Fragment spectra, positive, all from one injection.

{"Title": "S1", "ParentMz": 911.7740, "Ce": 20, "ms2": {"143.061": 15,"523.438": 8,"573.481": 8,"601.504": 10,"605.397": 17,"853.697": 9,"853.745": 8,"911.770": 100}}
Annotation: Unassigned. Elutes at 491 s.

{"Title": "S2", "ParentMz": 832.7400, "PrecursorCharge": "1+", "Ce": 20, "ms2": {"109.103": 7,"163.147": [10, "C12H19+"],"177.157": 25,"313.272": [26, "C19H37O3+"],"337.268": 15,"535.472": [25, "C34H63O4+"],"559.469": [48, "C36H63O4+"],"560.444": 16,"560.471": 23,"575.479": 71,"575.505": [100, "C37H67O4+"],"576.472": 16,"576.502": [40, "C36H66NO4+"],"576.527": 27}}
Annotation: Composition C52H98NO6+; not identified further. Likely class: Glycerolipids. (p = 0.92). Elutes at 498 s.

{"Title": "S3", "ParentMz": 858.7524, "PrecursorCharge": "1+", "Ce": 20, "ms2": {"107.082": 16,"109.101": [14, "C8H13+"],"337.276": 13,"559.470": [50, "C36H63O4+"],"560.478": 34,"561.486": [69, "C36H65O4+"],"562.480": [46, "C35H64NO4+"],"575.496": 16,"585.467": 53,"599.500": [22, "C39H67O4+"],"601.516": [100, "C39H69O4+"],"602.525": 62,"841.694": 16,"858.754": [41, "C54H100NO6+ (precursor)"]}}
Annotation: Composition C54H100NO6+; not identified further. Likely class: Glycerolipids. (p = 0.99). Elutes at 500 s.

{"Title": "S4", "ParentMz": 820.7356, "PrecursorCharge": "1+", "Ce": 20, "ms2": {"109.105": 8,"123.118": [8, "C9H15+"],"211.205": [7, "C14H27O+"],"263.236": [14, "C18H31O+"],"523.473": [95, "C33H63O4+"],"524.477": 28,"525.477": 6,"547.471": [100, "C35H63O4+"],"548.479": 46,"549.499": 6,"575.504": [96, "C37H67O4+"],"576.507": 37,"577.513": 9,"820.739": [36, "C51H98NO6+ (precursor)"]}}
Annotation: triacylglycerol; TG 48:2; C51H94O6; [M+NH4]+. Sum composition; the individual chains are not resolved. Elutes at 501 s.

{"Title": "S5", "ParentMz": 884.7649, "PrecursorCharge": "1+", "Ce": 20, "ms2": {"335.250": 8,"413.359": [8, "C25H49O4+"],"585.486": [53, "C38H65O4+"],"585.516": 9,"586.488": 12,"587.503": [100, "C38H67O4+"],"588.492": 53,"589.510": 12,"599.497": 53,"600.514": 13,"601.492": 9,"601.517": [19, "C39H69O4+"],"602.520": 13,"867.790": 13}}
Annotation: Level 3: TG 53:5 | C56H98O6 | [M+NH4]+. Elutes at 503 s.

{"Title": "S6", "ParentMz": 887.7791, "PrecursorCharge": "1+", "Ce": 20, "ms2": {"189.161": [15, "C9H21N2O2+"],"200.141": 6,"335.314": 5,"386.303": 12,"549.466": [100, "C33H61N2O4+"],"549.529": 6,"587.277": 5,"589.469": 12,"590.530": 12,"609.493": 8,"631.619": [6, "C41H79N2O2+"],"885.752": 7,"887.791": [15, "C55H103N2O6+ (precursor)"]}}
Annotation: Composition C55H103N2O6+; not identified further. Another ion of the same compound would help confirm this. (p = 0.93). Elutes at 506 s.

{"Title": "S7", "ParentMz": 834.7562, "PrecursorCharge": "1+", "Ce": 20, "ms2": {"109.103": 7,"111.121": 5,"159.129": 26,"313.281": 14,"535.474": [20, "C34H63O4+"],"536.463": 11,"537.492": [7, "C34H65O4+"],"561.483": 54,"562.476": 10,"562.500": [19, "C32H68NO6+"],"575.514": 11,"577.520": [100, "C37H69O4+"],"578.526": 37,"834.760": [14, "C52H100NO6+ (precursor)"]}}
Annotation: triacylglycerol; TG 49:2; C52H96O6; [M+NH4]+. Only the total of carbons and double bonds is known. Elutes at 517 s.

{"Title": "S8", "ParentMz": 924.8011, "PrecursorCharge": "1+", "Ce": 20, "ms2": {"135.122": 22,"261.219": 22,"597.483": [89, "C39H65O4+"],"598.476": 37,"598.509": 21,"627.529": 100,"628.537": 46,"629.533": 76,"629.585": [18, "C42H77O3+"],"630.547": [37, "C40H72NO4+"],"907.768": [19, "C59H103O6+ loss of NH3"],"907.816": 40,"908.799": 61,"924.793": [69, "C59H106NO6+ (precursor)"]}}
Annotation: Precursor ion composition C59H106NO6+; no structure assigned. Elutes at 523 s.

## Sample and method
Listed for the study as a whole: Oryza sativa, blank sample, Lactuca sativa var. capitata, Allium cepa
Mass spectrometer: Waters Xevo G2 Q-Tof
This injection: strain: W1185; biomaterial provider: National BioResource Project; organism: Oryza glumipatula; tissue: caryopsis
Project: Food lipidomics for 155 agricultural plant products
